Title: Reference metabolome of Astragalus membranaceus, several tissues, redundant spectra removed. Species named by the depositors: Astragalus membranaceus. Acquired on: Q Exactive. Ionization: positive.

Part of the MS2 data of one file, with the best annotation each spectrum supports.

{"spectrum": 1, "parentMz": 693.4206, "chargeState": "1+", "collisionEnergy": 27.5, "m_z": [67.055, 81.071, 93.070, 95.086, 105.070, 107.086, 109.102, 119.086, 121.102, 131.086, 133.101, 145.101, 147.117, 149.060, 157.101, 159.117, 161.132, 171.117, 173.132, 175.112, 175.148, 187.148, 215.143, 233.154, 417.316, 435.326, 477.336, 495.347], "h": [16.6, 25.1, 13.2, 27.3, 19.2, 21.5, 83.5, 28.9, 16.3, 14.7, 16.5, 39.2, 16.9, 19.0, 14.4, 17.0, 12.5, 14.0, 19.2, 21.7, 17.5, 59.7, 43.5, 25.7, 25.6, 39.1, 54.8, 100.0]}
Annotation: Composition C38H61O11+; not identified further. Confidence 0.99.
Peaks:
  67.055 C5H7+
  81.071 C6H9+
  93.070 C7H9+
  95.086 C7H11+
  105.070 C8H9+
  107.086 C8H11+
  109.102 C8H13+
  119.086 C9H11+
  121.102 C9H13+
  131.086 C10H11+
  133.101 C10H13+
  145.101 C11H13+
  147.117 C11H15+
  149.060 C9H9O2+
  157.101 C12H13+
  159.117 C12H15+
  161.132 C12H17+
  171.117 C13H15+
  173.132 C13H17+
  175.112 C12H15O+
  175.148 C13H19+
  187.148 C14H19+
  215.143 C15H19O+
  233.154 C15H21O2+
  435.326 C30H43O2+
  495.347 C32H47O4+

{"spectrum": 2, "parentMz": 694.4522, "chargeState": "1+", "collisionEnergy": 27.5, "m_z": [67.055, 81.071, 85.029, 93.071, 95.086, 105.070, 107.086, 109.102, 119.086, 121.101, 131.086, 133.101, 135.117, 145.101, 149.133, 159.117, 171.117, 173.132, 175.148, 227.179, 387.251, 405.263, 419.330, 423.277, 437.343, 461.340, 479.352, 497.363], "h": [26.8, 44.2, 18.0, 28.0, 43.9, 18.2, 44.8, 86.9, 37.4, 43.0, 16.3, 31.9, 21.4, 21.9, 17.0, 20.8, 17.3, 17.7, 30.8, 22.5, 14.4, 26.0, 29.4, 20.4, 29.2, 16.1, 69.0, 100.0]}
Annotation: C38H64NO10+; most likely C38H60O10 as [M+NH4]+. No structure assigned. Confidence 0.98.
Peaks:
  67.055 C5H7+
  81.071 C6H9+
  85.029 C4H5O2+
  93.071 C7H9+
  95.086 C7H11+
  105.070 C8H9+
  107.086 C8H11+
  109.102 C8H13+
  119.086 C9H11+
  121.101 C9H13+
  131.086 C10H11+
  133.101 C10H13+
  135.117 C10H15+
  145.101 C11H13+
  149.133 C11H17+
  159.117 C12H15+
  171.117 C13H15+
  173.132 C13H17+
  175.148 C13H19+
  227.179 C17H23+
  405.263 C24H37O5+
  437.343 C30H45O2+
  497.363 C32H49O4+

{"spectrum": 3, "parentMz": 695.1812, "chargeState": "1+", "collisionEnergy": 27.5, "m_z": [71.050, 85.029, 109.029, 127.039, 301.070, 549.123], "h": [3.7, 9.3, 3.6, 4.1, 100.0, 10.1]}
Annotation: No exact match. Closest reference: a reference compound, COc1cc(O)c2c(=O)c(OC3OC(COC(=O)CC(C)(O)CC(=O)O)C(OC4OC(C)C(O)C(O)C4O)C(O)C3O)c(-c3ccc(O)cc3)oc2c1 ([M+H]+ 753.2237), shifted by -58.0419 (-C3H6O). Ion C31H35O18+, neutral C31H34O18. The scaffold is a hypothesis.
Peaks:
  71.050 C4H7O+
  85.029 C4H5O2+
  109.029 C6H5O2+
  127.039 C6H7O3+
  301.070 C16H13O6+

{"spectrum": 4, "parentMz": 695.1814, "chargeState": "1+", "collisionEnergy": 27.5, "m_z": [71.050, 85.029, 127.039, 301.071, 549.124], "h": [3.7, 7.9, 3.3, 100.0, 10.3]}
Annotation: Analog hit: a known compound | COc1cc(O)c2c(=O)c(OC3OC(COC(=O)CC(C)(O)CC(=O)O)C(OC4OC(C)C(O)C(O)C4O)C(O)C3O)c(-c3ccc(O)cc3)oc2c1 | [M+H]+ | delta -58.0419 | -C3H6O. So [M+H]+ of C31H34O18. Treat the relationship as a lead only.
Peaks:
  71.050 C4H7O+
  85.029 C4H5O2+
  127.039 C6H7O3+
  301.071 C16H13O6+
  549.124 C25H25O14+

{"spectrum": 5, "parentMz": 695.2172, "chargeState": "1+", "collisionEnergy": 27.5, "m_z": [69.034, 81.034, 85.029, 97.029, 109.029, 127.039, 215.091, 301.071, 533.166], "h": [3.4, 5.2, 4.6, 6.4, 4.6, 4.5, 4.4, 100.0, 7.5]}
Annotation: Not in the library, but it fragments like Complanatuside (COc1cc(O)c2c(=O)c(OC3OC(CO)C(O)C(O)C3O)c(-c3ccc(OC4OC(CO)C(O)C(O)C4O)cc3)oc2c1) offset by +70.0419 = +C4H6O. Ion C32H39O17+, neutral C32H38O17. The link is tentative.
Peaks:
  69.034 C4H5O+
  81.034 C5H5O+
  85.029 C4H5O2+
  97.029 C5H5O2+
  109.029 C6H5O2+
  127.039 C6H7O3+
  215.091 C10H15O5+
  301.071 C16H13O6+
  533.166 C26H29O12+

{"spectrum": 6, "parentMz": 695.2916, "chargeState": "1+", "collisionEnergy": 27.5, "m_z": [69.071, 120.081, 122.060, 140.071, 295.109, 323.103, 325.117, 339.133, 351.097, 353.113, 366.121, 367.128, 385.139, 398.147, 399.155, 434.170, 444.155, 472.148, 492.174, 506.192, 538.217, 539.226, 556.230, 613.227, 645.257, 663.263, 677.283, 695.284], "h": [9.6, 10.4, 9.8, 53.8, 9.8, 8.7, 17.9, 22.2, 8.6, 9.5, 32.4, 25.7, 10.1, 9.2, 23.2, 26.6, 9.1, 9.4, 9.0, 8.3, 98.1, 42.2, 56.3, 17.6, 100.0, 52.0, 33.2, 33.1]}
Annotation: Best formula C28H39FN10O10 as [M+H]+; not identified further.
Peaks:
  69.071 C5H9+
  120.081 C8H10N+
  122.060 C7H8NO+
  140.071 C7H10NO2+
  295.109 C14H16FN2O4+
  538.217 C21H29FN9O7+
  645.257 C27H34FN10O8+ (loss of CH6O2)
  663.263 C27H36FN10O9+ (loss of CH4O)
  677.283 C28H38FN10O9+ (loss of H2O)
  695.284 C28H40FN10O10+ precursor

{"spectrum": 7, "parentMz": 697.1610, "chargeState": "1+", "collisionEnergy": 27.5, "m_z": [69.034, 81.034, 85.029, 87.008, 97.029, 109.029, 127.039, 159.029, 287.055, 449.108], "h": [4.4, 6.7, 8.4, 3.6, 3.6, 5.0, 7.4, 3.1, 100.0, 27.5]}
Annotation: C30H33O19+; most likely C30H32O19 as [M+H]+. No structure assigned. Likely class: Flavonoids. Confidence 0.99.
Candidates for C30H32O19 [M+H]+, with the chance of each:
  9% O=C(O)CC(=O)OCC1OC(OCC2OC(Oc3c(-c4ccc(O)cc4)oc4cc(O)cc(O)c4c3=O)C(O)C(O)C2O)C(O)C(O)C1O (in silico)
  4% O=C(O)CC(=O)OCC1OC(Oc2c(-c3ccc(OC4OC(CO)C(O)C(O)C4O)cc3)oc3cc(O)cc(O)c3c2=O)C(O)C(O)C1O (in silico)
  4% Kaempferol 3-(6''-malonylglucoside)-7-glucoside, O=C(O)CC(=O)OCC1OC(Oc2c(-c3ccc(O)cc3)oc3cc(OC4OC(CO)C(O)C(O)C4O)cc(O)c3c2=O)C(O)C(O)C1O
  83% not listed
Peaks:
  69.034 C4H5O+
  81.034 C5H5O+
  85.029 C4H5O2+
  109.029 C6H5O2+
  127.039 C6H7O3+
  287.055 C15H11O6+
  449.108 C21H21O11+

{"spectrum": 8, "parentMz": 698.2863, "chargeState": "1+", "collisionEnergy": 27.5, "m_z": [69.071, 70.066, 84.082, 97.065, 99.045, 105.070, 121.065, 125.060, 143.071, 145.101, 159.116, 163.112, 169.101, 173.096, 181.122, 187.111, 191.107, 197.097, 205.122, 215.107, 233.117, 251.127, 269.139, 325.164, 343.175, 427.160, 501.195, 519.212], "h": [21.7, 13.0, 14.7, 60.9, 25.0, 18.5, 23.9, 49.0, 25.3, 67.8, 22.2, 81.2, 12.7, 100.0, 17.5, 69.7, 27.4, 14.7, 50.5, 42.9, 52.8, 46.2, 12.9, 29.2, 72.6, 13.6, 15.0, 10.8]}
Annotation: Precursor ion composition C29H48NO18+; no structure assigned.
Peaks:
  69.071 C5H9+
  97.065 C6H9O+
  99.045 C5H7O2+
  105.070 C8H9+
  121.065 C8H9O+
  125.060 C7H9O2+
  143.071 C7H11O3+
  145.101 C11H13+
  159.116 C12H15+
  163.112 C11H15O+
  169.101 C13H13+
  173.096 C12H13O+
  181.122 C11H17O2+
  187.111 C13H15O+
  191.107 C12H15O2+
  197.097 C14H13O+
  205.122 C13H17O2+
  215.107 C14H15O2+
  233.117 C14H17O3+
  251.127 C14H19O4+
  269.139 C14H21O5+
  325.164 C17H25O6+
  343.175 C17H27O7+
  427.160 C20H27O10+
  519.212 C26H33NO10+•

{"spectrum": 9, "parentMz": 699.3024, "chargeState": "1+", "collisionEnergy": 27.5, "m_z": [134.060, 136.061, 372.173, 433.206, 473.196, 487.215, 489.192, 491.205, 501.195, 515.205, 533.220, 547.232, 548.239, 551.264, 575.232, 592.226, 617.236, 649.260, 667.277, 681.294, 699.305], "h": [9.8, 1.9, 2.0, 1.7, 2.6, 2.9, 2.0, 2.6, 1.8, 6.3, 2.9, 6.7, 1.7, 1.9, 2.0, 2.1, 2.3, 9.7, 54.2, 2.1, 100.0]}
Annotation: C38H43N4O9+; most likely C38H42N4O9 as [M+H]+. No structure assigned. Likely class: Tetrapyrroles and derivatives. Confidence 0.94.
Candidates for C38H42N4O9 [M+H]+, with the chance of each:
  8% COC(=O)CCC1=C(CC(=O)OC)c2cc3[nH]c(cc4nc(cc5[nH]c(cc1n2)c(CCC(=O)OC)c5CC(=O)OC)C(C)(C)C4=O)c(C)c3C
  6% COC(=O)CCC1=C(CC(=O)OC)c2cc3[nH]c(cc4nc(cc5[nH]c(cc1n2)c(CCC(=O)OC)c5CC(=O)OC)C(=O)C4(C)C)c(C)c3C
  86% not listed
Peaks:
  134.060 C8H8NO+
  473.196 C29H29O6+
  491.205 C24H31N2O9+
  533.220 C32H29N4O4+
  667.277 C37H39N4O8+ (loss of CH4O)
  699.305 C38H43N4O9+ precursor

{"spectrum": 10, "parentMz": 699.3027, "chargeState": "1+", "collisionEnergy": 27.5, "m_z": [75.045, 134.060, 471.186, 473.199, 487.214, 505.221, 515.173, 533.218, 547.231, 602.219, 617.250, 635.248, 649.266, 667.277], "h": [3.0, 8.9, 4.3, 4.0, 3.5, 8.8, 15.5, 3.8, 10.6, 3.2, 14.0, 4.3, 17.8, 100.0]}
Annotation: C38H43N4O9+; most likely C38H42N4O9 as [M+H]+. No structure assigned. Likely class: Tetrapyrroles and derivatives. Confidence 0.90.
Candidates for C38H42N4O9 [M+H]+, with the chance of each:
  8% COC(=O)CCC1=C(CC(=O)OC)c2cc3[nH]c(cc4nc(cc5[nH]c(cc1n2)c(CCC(=O)OC)c5CC(=O)OC)C(C)(C)C4=O)c(C)c3C
  6% COC(=O)CCC1=C(CC(=O)OC)c2cc3[nH]c(cc4nc(cc5[nH]c(cc1n2)c(CCC(=O)OC)c5CC(=O)OC)C(=O)C4(C)C)c(C)c3C
  86% not listed
Peaks:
  134.060 C8H8NO+
  473.199 C30H25N4O2+
  547.231 C30H33N3O7+•
  617.250 C34H37N2O9+ (loss of C4H6N2)
  649.266 C37H37N4O7+ (loss of CH6O2)
  667.277 C37H39N4O8+ (loss of CH4O)

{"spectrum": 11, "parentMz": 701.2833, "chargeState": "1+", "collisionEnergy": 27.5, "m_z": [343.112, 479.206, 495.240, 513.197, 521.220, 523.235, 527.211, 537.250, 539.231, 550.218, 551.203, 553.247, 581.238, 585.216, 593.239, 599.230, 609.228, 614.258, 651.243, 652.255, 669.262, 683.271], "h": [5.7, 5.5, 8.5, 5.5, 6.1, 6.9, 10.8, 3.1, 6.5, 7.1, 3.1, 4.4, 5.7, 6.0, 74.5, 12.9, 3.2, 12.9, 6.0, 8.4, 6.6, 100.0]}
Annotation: Formula only (level 4): C35H42F2N4O7S, [M+H]+.
Peaks:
  683.271 C35H41F2N4O6S+ (loss of H2O)

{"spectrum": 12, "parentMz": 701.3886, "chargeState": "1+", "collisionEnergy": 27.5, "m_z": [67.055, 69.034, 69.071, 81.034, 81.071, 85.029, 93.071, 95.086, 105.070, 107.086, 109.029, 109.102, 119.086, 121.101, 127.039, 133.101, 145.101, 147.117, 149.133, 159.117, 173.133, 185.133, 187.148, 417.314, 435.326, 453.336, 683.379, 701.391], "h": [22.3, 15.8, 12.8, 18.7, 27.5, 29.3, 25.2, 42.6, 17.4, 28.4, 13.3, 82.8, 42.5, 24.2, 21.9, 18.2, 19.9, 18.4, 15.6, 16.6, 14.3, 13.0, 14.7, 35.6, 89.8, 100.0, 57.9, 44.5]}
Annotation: Composition C39H57O11+; not identified further. Confidence 0.94.
Peaks:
  67.055 C5H7+
  69.034 C4H5O+
  69.071 C5H9+
  81.034 C5H5O+
  81.071 C6H9+
  85.029 C4H5O2+
  93.071 C7H9+
  95.086 C7H11+
  105.070 C8H9+
  107.086 C8H11+
  109.029 C6H5O2+
  109.102 C8H13+
  119.086 C9H11+
  121.101 C9H13+
  127.039 C6H7O3+
  133.101 C10H13+
  145.101 C11H13+
  147.117 C11H15+
  149.133 C11H17+
  159.117 C12H15+
  173.133 C13H17+
  185.133 C14H17+
  187.148 C14H19+
  435.326 C30H43O2+
  453.336 C30H45O3+
  683.379 C39H55O10+ (loss of H2O)
  701.391 C39H57O11+ precursor

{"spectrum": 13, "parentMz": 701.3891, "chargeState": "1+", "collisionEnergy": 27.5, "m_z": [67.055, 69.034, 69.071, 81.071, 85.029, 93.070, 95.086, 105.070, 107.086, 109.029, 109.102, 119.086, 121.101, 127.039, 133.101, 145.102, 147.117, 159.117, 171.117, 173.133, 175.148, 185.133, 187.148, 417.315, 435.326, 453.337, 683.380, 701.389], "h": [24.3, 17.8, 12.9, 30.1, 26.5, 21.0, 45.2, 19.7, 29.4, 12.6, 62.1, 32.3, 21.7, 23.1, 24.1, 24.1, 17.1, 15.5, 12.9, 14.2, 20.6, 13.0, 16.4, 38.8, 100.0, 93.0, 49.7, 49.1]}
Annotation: Composition C39H57O11+; not identified further. Confidence 0.94.
Peaks:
  67.055 C5H7+
  69.034 C4H5O+
  69.071 C5H9+
  81.071 C6H9+
  85.029 C4H5O2+
  93.070 C7H9+
  95.086 C7H11+
  105.070 C8H9+
  107.086 C8H11+
  109.029 C6H5O2+
  109.102 C8H13+
  119.086 C9H11+
  121.101 C9H13+
  127.039 C6H7O3+
  133.101 C10H13+
  145.102 C11H13+
  147.117 C11H15+
  159.117 C12H15+
  171.117 C13H15+
  173.133 C13H17+
  175.148 C13H19+
  185.133 C14H17+
  187.148 C14H19+
  417.315 C30H41O+
  435.326 C30H43O2+
  453.337 C30H45O3+
  683.380 C39H55O10+ (loss of H2O)
  701.389 C39H57O11+ precursor

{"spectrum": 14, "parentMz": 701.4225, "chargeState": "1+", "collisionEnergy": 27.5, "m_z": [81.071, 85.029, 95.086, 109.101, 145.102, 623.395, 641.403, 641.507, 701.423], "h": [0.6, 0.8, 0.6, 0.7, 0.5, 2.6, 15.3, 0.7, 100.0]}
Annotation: C38H62NaO10+; most likely C38H62O10 as [M+Na]+. No structure assigned. Confidence 0.96.
Candidates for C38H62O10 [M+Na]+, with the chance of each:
  7% CC(=O)OC(C1CC(C)C2C(O1)C(C)(O)C1(C)C3CCC4C(C)(C)C(OC5OCC(O)C(O)C5O)CCC45CC35CCC21C)C(C)(C)O
  4% CC(=O)OC1CC2(C)C3CCC4C(C)(C)C(OC5OC(CO)C(O)C(O)C5O)CCC45CC35CCC2(C)C1C(C)C1CC(O)C(C)(C)O1 (in silico)
  89% not listed
Peaks:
  85.029 C4H5O2+
  109.101 C8H13+
  641.403 C36H58NaO8+ (loss of C2H4O2)
  701.423 C38H62NaO10+ precursor

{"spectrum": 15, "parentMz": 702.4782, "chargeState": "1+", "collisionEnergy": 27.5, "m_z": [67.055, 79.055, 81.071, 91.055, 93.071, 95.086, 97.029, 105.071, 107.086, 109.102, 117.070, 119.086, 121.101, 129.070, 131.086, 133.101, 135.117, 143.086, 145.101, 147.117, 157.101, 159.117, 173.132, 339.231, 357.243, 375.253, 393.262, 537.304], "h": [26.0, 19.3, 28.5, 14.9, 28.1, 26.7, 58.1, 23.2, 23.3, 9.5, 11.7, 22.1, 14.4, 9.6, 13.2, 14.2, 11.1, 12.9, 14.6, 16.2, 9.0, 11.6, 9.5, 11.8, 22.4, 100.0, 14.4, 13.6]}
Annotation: Tentative composition C37H68NO11+. Confidence 0.58.
Peaks:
  67.055 C5H7+
  79.055 C6H7+
  81.071 C6H9+
  91.055 C7H7+
  93.071 C7H9+
  95.086 C7H11+
  97.029 C5H5O2+
  105.071 C8H9+
  107.086 C8H11+
  109.102 C8H13+
  117.070 C9H9+
  119.086 C9H11+
  121.101 C9H13+
  129.070 C10H9+
  131.086 C10H11+
  133.101 C10H13+
  135.117 C10H15+
  143.086 C11H11+
  145.101 C11H13+
  147.117 C11H15+
  157.101 C12H13+
  159.117 C12H15+
  173.132 C13H17+
  357.243 C23H33O3+
  375.253 C23H35O4+

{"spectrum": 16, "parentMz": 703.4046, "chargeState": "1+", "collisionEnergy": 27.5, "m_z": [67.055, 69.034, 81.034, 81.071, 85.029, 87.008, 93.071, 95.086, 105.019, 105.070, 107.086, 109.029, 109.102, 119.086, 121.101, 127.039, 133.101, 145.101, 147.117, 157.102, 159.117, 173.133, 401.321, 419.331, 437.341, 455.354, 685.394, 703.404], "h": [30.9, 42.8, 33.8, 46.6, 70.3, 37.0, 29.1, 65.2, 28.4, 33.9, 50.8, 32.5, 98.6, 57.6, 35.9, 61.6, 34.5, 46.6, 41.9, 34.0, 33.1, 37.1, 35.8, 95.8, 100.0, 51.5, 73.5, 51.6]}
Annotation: Composition C39H59O11+; not identified further. Confidence 0.93.
Peaks:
  67.055 C5H7+
  69.034 C4H5O+
  81.034 C5H5O+
  81.071 C6H9+
  85.029 C4H5O2+
  87.008 C3H3O3+
  93.071 C7H9+
  95.086 C7H11+
  105.019 C3H5O4+
  105.070 C8H9+
  107.086 C8H11+
  109.029 C6H5O2+
  109.102 C8H13+
  119.086 C9H11+
  121.101 C9H13+
  127.039 C6H7O3+
  133.101 C10H13+
  145.101 C11H13+
  147.117 C11H15+
  157.102 C12H13+
  159.117 C12H15+
  173.133 C13H17+
  401.321 C30H41+
  419.331 C30H43O+
  437.341 C30H45O2+
  455.354 C30H47O3+
  685.394 C39H57O10+ (loss of H2O)
  703.404 C39H59O11+ precursor

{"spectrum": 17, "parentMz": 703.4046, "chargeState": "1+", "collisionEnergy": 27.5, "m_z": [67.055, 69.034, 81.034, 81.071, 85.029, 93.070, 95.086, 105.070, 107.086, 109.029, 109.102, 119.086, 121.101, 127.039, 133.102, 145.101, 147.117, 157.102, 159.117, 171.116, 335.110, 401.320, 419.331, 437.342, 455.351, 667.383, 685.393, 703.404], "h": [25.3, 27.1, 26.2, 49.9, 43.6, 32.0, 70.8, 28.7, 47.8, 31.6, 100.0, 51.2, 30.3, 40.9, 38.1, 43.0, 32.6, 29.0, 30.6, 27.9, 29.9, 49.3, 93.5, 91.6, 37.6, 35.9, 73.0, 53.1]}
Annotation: Composition C39H59O11+; not identified further. Confidence 0.93.
Peaks:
  67.055 C5H7+
  69.034 C4H5O+
  81.034 C5H5O+
  81.071 C6H9+
  85.029 C4H5O2+
  93.070 C7H9+
  95.086 C7H11+
  105.070 C8H9+
  107.086 C8H11+
  109.029 C6H5O2+
  109.102 C8H13+
  119.086 C9H11+
  121.101 C9H13+
  127.039 C6H7O3+
  133.102 C10H13+
  145.101 C11H13+
  147.117 C11H15+
  157.102 C12H13+
  159.117 C12H15+
  171.116 C13H15+
  401.320 C30H41+
  419.331 C30H43O+
  437.342 C30H45O2+
  667.383 C39H55O9+ (loss of 2 H2O)
  685.393 C39H57O10+ (loss of H2O)
  703.404 C39H59O11+ precursor

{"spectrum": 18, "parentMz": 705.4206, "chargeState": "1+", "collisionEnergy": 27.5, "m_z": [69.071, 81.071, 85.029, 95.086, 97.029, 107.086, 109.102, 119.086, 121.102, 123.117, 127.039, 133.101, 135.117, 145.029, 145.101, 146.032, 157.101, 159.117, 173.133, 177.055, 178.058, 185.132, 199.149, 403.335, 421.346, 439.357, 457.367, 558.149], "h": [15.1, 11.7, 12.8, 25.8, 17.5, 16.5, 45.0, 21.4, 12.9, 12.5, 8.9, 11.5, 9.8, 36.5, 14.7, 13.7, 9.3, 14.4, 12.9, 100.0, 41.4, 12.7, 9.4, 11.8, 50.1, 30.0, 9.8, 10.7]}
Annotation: Composition C39H61O11+; not identified further. Confidence 0.97.
Peaks:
  69.071 C5H9+
  81.071 C6H9+
  85.029 C4H5O2+
  95.086 C7H11+
  97.029 C5H5O2+
  107.086 C8H11+
  109.102 C8H13+
  119.086 C9H11+
  121.102 C9H13+
  123.117 C9H15+
  127.039 C6H7O3+
  133.101 C10H13+
  135.117 C10H15+
  145.029 C9H5O2+
  145.101 C11H13+
  157.101 C12H13+
  159.117 C12H15+
  173.133 C13H17+
  177.055 C10H9O3+
  185.132 C14H17+
  199.149 C15H19+
  403.335 C30H43+
  421.346 C30H45O+
  439.357 C30H47O2+

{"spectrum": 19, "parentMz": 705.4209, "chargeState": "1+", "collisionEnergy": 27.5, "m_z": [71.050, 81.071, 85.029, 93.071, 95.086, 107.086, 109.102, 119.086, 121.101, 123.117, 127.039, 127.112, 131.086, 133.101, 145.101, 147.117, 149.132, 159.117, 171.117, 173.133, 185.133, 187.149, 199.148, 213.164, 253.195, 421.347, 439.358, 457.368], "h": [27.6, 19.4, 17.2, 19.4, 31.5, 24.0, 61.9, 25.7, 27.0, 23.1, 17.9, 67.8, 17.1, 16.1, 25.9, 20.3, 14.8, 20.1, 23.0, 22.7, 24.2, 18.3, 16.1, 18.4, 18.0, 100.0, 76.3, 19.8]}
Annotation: Composition C39H61O11+; not identified further. Confidence 0.97.
Peaks:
  71.050 C4H7O+
  81.071 C6H9+
  85.029 C4H5O2+
  93.071 C7H9+
  95.086 C7H11+
  107.086 C8H11+
  109.102 C8H13+
  119.086 C9H11+
  121.101 C9H13+
  123.117 C9H15+
  127.039 C6H7O3+
  127.112 C8H15O+
  131.086 C10H11+
  133.101 C10H13+
  145.101 C11H13+
  147.117 C11H15+
  149.132 C11H17+
  159.117 C12H15+
  171.117 C13H15+
  173.133 C13H17+
  185.133 C14H17+
  187.149 C14H19+
  199.148 C15H19+
  213.164 C16H21+
  253.195 C19H25+
  421.347 C30H45O+
  439.358 C30H47O2+
  457.368 C30H49O3+

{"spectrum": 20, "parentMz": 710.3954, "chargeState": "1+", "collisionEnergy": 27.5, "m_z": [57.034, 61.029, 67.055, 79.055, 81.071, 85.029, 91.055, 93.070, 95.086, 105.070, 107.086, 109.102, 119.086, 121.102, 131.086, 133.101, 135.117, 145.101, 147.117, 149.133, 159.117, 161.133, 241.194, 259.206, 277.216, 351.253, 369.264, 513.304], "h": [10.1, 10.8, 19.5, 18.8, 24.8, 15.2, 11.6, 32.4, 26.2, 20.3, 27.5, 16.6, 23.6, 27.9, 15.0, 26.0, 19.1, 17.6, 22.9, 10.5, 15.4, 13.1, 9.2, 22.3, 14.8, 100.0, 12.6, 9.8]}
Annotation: C33H60NO15+; most likely C33H56O15 as [M+NH4]+. No structure assigned. Confidence 0.92.
Peaks:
  57.034 C3H5O+
  61.029 C2H5O2+
  67.055 C5H7+
  79.055 C6H7+
  81.071 C6H9+
  85.029 C4H5O2+
  91.055 C7H7+
  93.070 C7H9+
  95.086 C7H11+
  105.070 C8H9+
  107.086 C8H11+
  109.102 C8H13+
  119.086 C9H11+
  121.102 C9H13+
  131.086 C10H11+
  133.101 C10H13+
  135.117 C10H15+
  145.101 C11H13+
  147.117 C11H15+
  149.133 C11H17+
  159.117 C12H15+
  161.133 C12H17+
  259.206 C18H27O+
  277.216 C18H29O2+
  351.253 C21H35O4+
  369.264 C21H37O5+

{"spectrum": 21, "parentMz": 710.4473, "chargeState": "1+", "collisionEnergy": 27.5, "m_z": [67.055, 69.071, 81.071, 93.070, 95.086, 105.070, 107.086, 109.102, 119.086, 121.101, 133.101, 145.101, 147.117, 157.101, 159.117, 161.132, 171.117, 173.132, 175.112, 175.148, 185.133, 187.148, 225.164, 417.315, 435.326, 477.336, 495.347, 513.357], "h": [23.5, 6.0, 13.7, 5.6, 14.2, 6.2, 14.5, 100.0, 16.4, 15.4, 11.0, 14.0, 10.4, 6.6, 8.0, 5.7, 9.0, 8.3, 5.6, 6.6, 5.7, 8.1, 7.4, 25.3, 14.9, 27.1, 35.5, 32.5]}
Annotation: C38H64NO11+; most likely C38H60O11 as [M+NH4]+. No structure assigned. Confidence 0.97.
Peaks:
  67.055 C5H7+
  69.071 C5H9+
  81.071 C6H9+
  93.070 C7H9+
  95.086 C7H11+
  105.070 C8H9+
  107.086 C8H11+
  109.102 C8H13+
  119.086 C9H11+
  121.101 C9H13+
  133.101 C10H13+
  145.101 C11H13+
  147.117 C11H15+
  157.101 C12H13+
  159.117 C12H15+
  161.132 C12H17+
  171.117 C13H15+
  173.132 C13H17+
  175.112 C12H15O+
  175.148 C13H19+
  185.133 C14H17+
  187.148 C14H19+
  225.164 C17H21+
  513.357 C32H49O5+

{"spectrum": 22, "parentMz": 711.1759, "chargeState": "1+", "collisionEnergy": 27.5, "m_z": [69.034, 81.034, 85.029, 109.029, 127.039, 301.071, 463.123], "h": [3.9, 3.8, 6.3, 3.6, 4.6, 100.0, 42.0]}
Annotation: C31H35O19+; most likely C31H34O19 as [M+H]+. No structure assigned. Likely class: Flavonoids. Confidence 0.98.
Candidates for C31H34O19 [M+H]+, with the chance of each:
  44% COc1cc(O)c2c(=O)c(OC3OC(COC(=O)CC(=O)O)C(O)C(O)C3O)c(-c3ccc(OC4OC(CO)C(O)C(O)C4O)cc3)oc2c1
  56% not listed
Peaks:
  85.029 C4H5O2+
  127.039 C6H7O3+
  301.071 C16H13O6+
  463.123 C22H23O11+
